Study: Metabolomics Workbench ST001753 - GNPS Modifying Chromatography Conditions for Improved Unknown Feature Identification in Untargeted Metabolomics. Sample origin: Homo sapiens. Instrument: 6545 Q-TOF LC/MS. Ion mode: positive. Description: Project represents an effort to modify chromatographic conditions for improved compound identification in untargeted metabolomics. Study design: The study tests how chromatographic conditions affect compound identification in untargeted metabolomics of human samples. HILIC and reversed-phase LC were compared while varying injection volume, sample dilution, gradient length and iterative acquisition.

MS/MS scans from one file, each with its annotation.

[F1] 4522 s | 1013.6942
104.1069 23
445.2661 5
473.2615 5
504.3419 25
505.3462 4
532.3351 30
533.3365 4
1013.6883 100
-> Unassigned.

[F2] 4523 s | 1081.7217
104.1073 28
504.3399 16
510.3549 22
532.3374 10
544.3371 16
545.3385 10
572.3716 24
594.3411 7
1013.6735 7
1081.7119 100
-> Unassigned.

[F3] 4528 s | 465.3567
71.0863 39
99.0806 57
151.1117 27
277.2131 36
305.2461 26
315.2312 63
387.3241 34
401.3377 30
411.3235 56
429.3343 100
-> Composition C28H49O5+; not identified further.
Fragment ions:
- 429.3343 C28H45O3+ (loss of 2 H2O)
- 411.3235 C28H43O2+ (loss of 3 H2O)
- 401.3377 C27H45O2+ (loss of CH2O2 + H2O)
- 387.3241 C26H43O2+ (loss of C2H6O3)
- 305.2461 C20H33O2+ (loss of C8H16O3)
- 151.1117 C10H15O+
- 99.0806 C6H11O+
- 71.0863 C5H11+

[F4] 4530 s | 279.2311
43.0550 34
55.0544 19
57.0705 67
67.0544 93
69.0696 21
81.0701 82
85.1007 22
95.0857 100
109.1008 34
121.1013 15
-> Composition C18H31O2+; not identified further.
Fragment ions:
- 121.1013 C9H13+ (loss of C9H18O2)
- 109.1008 C8H13+ (loss of C10H18O2)
- 95.0857 C7H11+ (loss of C11H20O2)
- 85.1007 C6H13+ (loss of C12H18O2)
- 81.0701 C6H9+ (loss of C12H22O2)
- 69.0696 C5H9+
- 67.0544 C5H7+
- 57.0705 C4H9+
- 55.0544 C4H7+
- 43.0550 C3H7+

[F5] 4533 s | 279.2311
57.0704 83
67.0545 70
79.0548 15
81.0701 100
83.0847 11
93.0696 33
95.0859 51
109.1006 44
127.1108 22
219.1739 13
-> Composition C18H31O2+; not identified further.
Fragment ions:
- 219.1739 C15H23O+ (loss of C3H8O)
- 127.1108 C8H15O+ (loss of C10H16O)
- 109.1006 C8H13+ (loss of C10H18O2)
- 95.0859 C7H11+ (loss of C11H20O2)
- 93.0696 C7H9+ (loss of C11H22O2)
- 83.0847 C6H11+ (loss of C12H20O2)
- 81.0701 C6H9+ (loss of C12H22O2)
- 79.0548 C6H7+
- 67.0545 C5H7+
- 57.0704 C4H9+

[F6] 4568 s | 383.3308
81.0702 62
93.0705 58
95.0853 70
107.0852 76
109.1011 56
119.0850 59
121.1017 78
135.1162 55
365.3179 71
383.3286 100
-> Composition C27H43O+; not identified further.
Fragment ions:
- 383.3286 C27H43O+ precursor
- 365.3179 C27H41+ (loss of H2O)
- 135.1162 C10H15+
- 121.1017 C9H13+
- 119.0850 C9H11+
- 109.1011 C8H13+
- 107.0852 C8H11+
- 95.0853 C7H11+
- 93.0705 C7H9+
- 81.0702 C6H9+

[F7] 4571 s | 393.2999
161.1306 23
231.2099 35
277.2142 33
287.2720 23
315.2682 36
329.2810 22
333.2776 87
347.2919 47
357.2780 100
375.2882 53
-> Composition C24H41O4+; not identified further.
Fragment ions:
- 375.2882 C24H39O3+ (loss of H2O)
- 357.2780 C24H37O2+ (loss of 2 H2O)
- 347.2919 C23H39O2+ (loss of CH2O2)
- 333.2776 C22H37O2+ (loss of C2H4O2)
- 329.2810 C23H37O+ (loss of CH2O2 + H2O)
- 315.2682 C22H35O+ (loss of C2H6O3)
- 287.2720 C21H35+ (loss of C3H6O4)
- 277.2142 C18H29O2+ (loss of C6H12O2)
- 231.2099 C17H27+ (loss of C7H14O4)

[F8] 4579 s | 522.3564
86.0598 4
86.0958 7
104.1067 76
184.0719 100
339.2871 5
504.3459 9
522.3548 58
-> Level 3: LPC 18:1 | C26H52NO7P | [M+H]+.
Fragment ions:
- 522.3548 C26H53NO7P+ precursor
- 504.3459 C26H51NO6P+ (loss of H2O)
- 339.2871 C21H39O3+ (loss of C5H14NO4P)
- 184.0719 C5H15NO4P+
- 104.1067 C5H14NO+
- 86.0958 C5H12N+
- 86.0598 C4H8NO+

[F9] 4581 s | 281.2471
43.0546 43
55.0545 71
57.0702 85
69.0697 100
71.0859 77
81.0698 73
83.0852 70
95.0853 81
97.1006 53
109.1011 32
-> Level 4: C18H33O2+.
Fragment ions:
- 109.1011 C8H13+ (loss of C10H20O2)
- 97.1006 C7H13+ (loss of C11H20O2)
- 95.0853 C7H11+ (loss of C11H22O2)
- 83.0852 C6H11+ (loss of C12H22O2)
- 81.0698 C6H9+
- 71.0859 C5H11+
- 69.0697 C5H9+
- 57.0702 C4H9+
- 55.0545 C4H7+
- 43.0546 C3H7+

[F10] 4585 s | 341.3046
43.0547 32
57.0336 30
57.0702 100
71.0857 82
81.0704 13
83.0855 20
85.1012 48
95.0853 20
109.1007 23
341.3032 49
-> Composition C21H41O3+; not identified further.
Fragment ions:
- 341.3032 C21H41O3+ precursor
- 109.1007 C8H13+
- 95.0853 C7H11+
- 85.1012 C6H13+
- 83.0855 C6H11+
- 81.0704 C6H9+
- 71.0857 C5H11+
- 57.0702 C4H9+
- 57.0336 C3H5O+
- 43.0547 C3H7+

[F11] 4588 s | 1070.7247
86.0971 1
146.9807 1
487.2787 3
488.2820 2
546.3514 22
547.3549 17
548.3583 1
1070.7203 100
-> Not annotated.

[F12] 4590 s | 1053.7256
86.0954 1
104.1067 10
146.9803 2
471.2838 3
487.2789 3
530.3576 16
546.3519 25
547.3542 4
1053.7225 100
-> No confident match or formula.

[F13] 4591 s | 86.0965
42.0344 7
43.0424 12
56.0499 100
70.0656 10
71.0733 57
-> Composition C5H12N+; not identified further.
Fragment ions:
- 70.0656 C4H8N+ (loss of CH4)
- 56.0499 C3H6N+ (loss of C2H6)
- 42.0344 C2H4N+ (loss of C3H8)

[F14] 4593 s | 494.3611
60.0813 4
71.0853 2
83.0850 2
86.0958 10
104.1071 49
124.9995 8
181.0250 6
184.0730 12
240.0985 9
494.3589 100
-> C25H53NO6P+; most likely C25H52NO6P as [M+H]+. No structure assigned.
Fragment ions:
- 494.3589 C25H53NO6P+ precursor
- 240.0985 C8H19NO5P+
- 184.0730 C5H15NO4P+
- 181.0250 C5H10O5P+
- 124.9995 C2H6O4P+
- 104.1071 C5H14NO+
- 86.0958 C5H12N+
- 83.0850 C6H11+
- 71.0853 C5H11+
- 60.0813 C3H10N+

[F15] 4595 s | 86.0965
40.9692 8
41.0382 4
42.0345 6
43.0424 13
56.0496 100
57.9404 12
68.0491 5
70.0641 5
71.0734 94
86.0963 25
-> Composition C5H12N+; not identified further.
Fragment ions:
- 86.0963 C5H12N+ precursor
- 70.0641 C4H8N+ (loss of CH4)
- 56.0496 C3H6N+ (loss of C2H6)
- 42.0345 C2H4N+ (loss of C3H8)
- 41.0382 C3H5+ (loss of C2H7N)

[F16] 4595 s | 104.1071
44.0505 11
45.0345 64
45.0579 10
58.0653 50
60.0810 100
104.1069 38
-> C5H14NO, seen as [M]+. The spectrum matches Choline, C[N+](C)(C)CCO (MSI level 2). May be an in-source fragment of F14.
Fragment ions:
- 104.1069 C5H14NO+ precursor
- 60.0810 C3H10N+ protonated trimethylamine
- 58.0653 C3H8N+ dimethyliminium
- 45.0345 C2H5O+ (loss of C3H9N)
- 44.0505 C2H6N+ (loss of C3H8O)

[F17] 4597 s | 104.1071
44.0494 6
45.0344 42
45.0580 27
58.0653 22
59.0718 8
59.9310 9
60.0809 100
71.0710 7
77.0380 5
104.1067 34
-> Putatively Choline (C5H14NO, [M]+): C[N+](C)(C)CCO.
Fragment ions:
- 104.1067 C5H14NO+ precursor
- 60.0809 C3H10N+ protonated trimethylamine
- 58.0653 C3H8N+ dimethyliminium
- 45.0344 C2H5O+ (loss of C3H9N)
- 44.0494 C2H6N+ (loss of C3H8O)

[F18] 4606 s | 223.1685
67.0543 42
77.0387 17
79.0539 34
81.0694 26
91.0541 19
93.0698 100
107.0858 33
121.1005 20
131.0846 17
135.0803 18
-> Composition C14H23O2+; not identified further.
Fragment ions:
- 135.0803 C9H11O+ (loss of C5H12O)
- 121.1005 C9H13+ (loss of C5H10O2)
- 107.0858 C8H11+ (loss of C6H12O2)
- 93.0698 C7H9+ (loss of C7H14O2)
- 91.0541 C7H7+ (loss of C7H16O2)
- 81.0694 C6H9+ (loss of C8H14O2)
- 79.0539 C6H7+ (loss of C8H16O2)
- 77.0387 C6H5+ (loss of C8H18O2)
- 67.0543 C5H7+ (loss of C9H16O2)

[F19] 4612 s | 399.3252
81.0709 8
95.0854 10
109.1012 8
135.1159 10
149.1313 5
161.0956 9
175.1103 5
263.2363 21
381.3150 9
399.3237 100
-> Composition C27H43O2+; not identified further.
Candidates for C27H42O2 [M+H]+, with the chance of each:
- CC(C)C(O)CCC(C)C1CCC2C3C=CC4=CC(=O)CCC4(C)C3CCC12C: 0.09
- CC(CCCC(C)(C)O)C1CCC2C3C=CC4=CC(O)=CCC4(C)C3CCC12C: 0.05
- other: 0.86
Fragment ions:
- 399.3237 C27H43O2+ precursor
- 381.3150 C27H41O+ (loss of H2O)
- 263.2363 C18H31O+ (loss of C9H12O)
- 175.1103 C12H15O+
- 161.0956 C11H13O+
- 149.1313 C11H17+
- 135.1159 C10H15+
- 109.1012 C8H13+
- 95.0854 C7H11+
- 81.0709 C6H9+

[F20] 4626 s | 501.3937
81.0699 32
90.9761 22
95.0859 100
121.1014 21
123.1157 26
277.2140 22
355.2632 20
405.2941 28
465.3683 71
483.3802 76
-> Composition C32H53O4+; not identified further.
Fragment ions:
- 483.3802 C32H51O3+ (loss of H2O)
- 465.3683 C32H49O2+ (loss of 2 H2O)
- 355.2632 C24H35O2+ (loss of C8H18O2)
- 277.2140 C18H29O2+
- 123.1157 C9H15+
- 121.1014 C9H13+
- 95.0859 C7H11+
- 81.0699 C6H9+

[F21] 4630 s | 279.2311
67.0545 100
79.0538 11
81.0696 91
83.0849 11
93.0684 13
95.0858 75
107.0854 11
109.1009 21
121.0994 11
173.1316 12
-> Composition C18H31O2+; not identified further. Likely class: Fatty Acyls.
Fragment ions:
- 109.1009 C8H13+ (loss of C10H18O2)
- 107.0854 C8H11+ (loss of C10H20O2)
- 95.0858 C7H11+ (loss of C11H20O2)
- 93.0684 C7H9+ (loss of C11H22O2)
- 83.0849 C6H11+ (loss of C12H20O2)
- 81.0696 C6H9+ (loss of C12H22O2)
- 79.0538 C6H7+
- 67.0545 C5H7+

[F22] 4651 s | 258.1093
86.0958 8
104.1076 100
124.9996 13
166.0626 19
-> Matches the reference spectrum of Glycero-3-phosphocholine. Formula C8H20NO6P, ion [M+H]+, structure C(C[N+](C)(C)C)OP(=O)([O-])OCC(O)CO.
Fragment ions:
- 166.0626 C5H13NO3P+ (loss of C3H8O3)
- 124.9996 C2H6O4P+ (loss of C6H15NO2)
- 104.1076 C5H14NO+ (loss of C3H7O5P)
- 86.0958 C5H12N+ (loss of C3H9O6P)

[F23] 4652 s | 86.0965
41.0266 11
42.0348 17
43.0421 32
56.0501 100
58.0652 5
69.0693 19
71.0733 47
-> Composition C5H12N+; not identified further. Possibly formed in the source.
Fragment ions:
- 69.0693 C5H9+ (loss of NH3)
- 58.0652 C3H8N+ (loss of C2H4)
- 56.0501 C3H6N+ (loss of C2H6)
- 42.0348 C2H4N+ (loss of C3H8)

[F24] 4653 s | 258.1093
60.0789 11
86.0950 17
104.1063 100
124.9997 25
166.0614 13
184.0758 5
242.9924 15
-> Neutral formula C8H20NO6P ([M+H]+); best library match Glycero-3-phosphocholine, SMILES C[N+](C)(C)CCOP(=O)([O-])OCC(O)CO.
Fragment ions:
- 166.0614 C5H13NO3P+ (loss of C3H8O3)
- 124.9997 C2H6O4P+ (loss of C6H15NO2)
- 104.1063 C5H14NO+ (loss of C3H7O5P)
- 86.0950 C5H12N+ (loss of C3H9O6P)

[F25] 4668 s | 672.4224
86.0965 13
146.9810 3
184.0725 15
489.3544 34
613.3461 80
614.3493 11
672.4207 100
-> [M+Na]+ of PC 25:1;O, C33H64NO9P.
Fragment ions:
- 672.4207 C33H64NNaO9P+ precursor
- 613.3461 C30H55NaO9P+ (loss of C3H9N)
- 146.9810 C2H5NaO4P+
- 86.0965 C5H12N+

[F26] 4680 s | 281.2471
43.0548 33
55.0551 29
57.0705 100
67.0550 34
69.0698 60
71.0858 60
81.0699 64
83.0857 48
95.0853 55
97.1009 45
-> Level 4: C18H33O2+.
Fragment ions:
- 97.1009 C7H13+ (loss of C11H20O2)
- 95.0853 C7H11+ (loss of C11H22O2)
- 83.0857 C6H11+ (loss of C12H22O2)
- 81.0699 C6H9+
- 71.0858 C5H11+
- 69.0698 C5H9+
- 67.0550 C5H7+
- 57.0705 C4H9+
- 55.0551 C4H7+
- 43.0548 C3H7+

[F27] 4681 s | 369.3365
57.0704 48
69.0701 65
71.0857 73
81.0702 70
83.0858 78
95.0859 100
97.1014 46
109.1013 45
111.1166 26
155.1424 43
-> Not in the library, but it fragments like FA 22:1 offset by +30.0106 = +CH2O. Formula C23H44O3, [M+H]+. The formula is firmer than the structure.
Fragment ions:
- 155.1424 C10H19O+
- 111.1166 C8H15+
- 109.1013 C8H13+
- 97.1014 C7H13+
- 95.0859 C7H11+
- 83.0858 C6H11+
- 81.0702 C6H9+
- 71.0857 C5H11+
- 69.0701 C5H9+
- 57.0704 C4H9+

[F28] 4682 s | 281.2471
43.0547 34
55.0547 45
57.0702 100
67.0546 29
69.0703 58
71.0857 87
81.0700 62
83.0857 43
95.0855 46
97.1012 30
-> The ion is best explained as C18H33O2+.
Fragment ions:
- 97.1012 C7H13+ (loss of C11H20O2)
- 95.0855 C7H11+ (loss of C11H22O2)
- 83.0857 C6H11+ (loss of C12H22O2)
- 81.0700 C6H9+
- 71.0857 C5H11+
- 69.0703 C5H9+
- 67.0546 C5H7+
- 57.0702 C4H9+
- 55.0547 C4H7+
- 43.0547 C3H7+

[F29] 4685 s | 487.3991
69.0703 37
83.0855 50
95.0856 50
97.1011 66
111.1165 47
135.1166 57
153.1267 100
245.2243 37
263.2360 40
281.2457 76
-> C28H55O6+; most likely C28H54O6 as [M+H]+. No structure assigned. Likely class: Fatty Acyls.
Candidates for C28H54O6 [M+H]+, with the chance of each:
- CCCCCCCCC(O)C(CCCCCCCC(=O)O)OC(=O)CC(C)CCCC(C)(C)O: 0.14
- CCCCCCCCC(OC(=O)CC(C)CCCC(C)(C)O)C(O)CCCCCCCC(=O)O: 0.08
- other: 0.78
Fragment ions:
- 281.2457 C18H33O2+
- 263.2360 C18H31O+
- 245.2243 C18H29+
- 153.1267 C10H17O+
- 135.1166 C10H15+
- 111.1165 C8H15+
- 97.1011 C7H13+
- 95.0856 C7H11+
- 83.0855 C6H11+
- 69.0703 C5H9+

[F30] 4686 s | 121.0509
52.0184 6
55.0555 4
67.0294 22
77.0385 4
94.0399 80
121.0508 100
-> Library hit: Purine; C5H4N4; [M+H]+; c1ncc2nc[nH]c2n1.
Fragment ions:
- 121.0508 C5H5N4+ precursor
- 94.0399 C4H4N3+ (loss of HCN)
- 67.0294 C3H3N2+ (loss of C2H2N2)
- 52.0184 C3H2N+ (loss of C2H3N3)
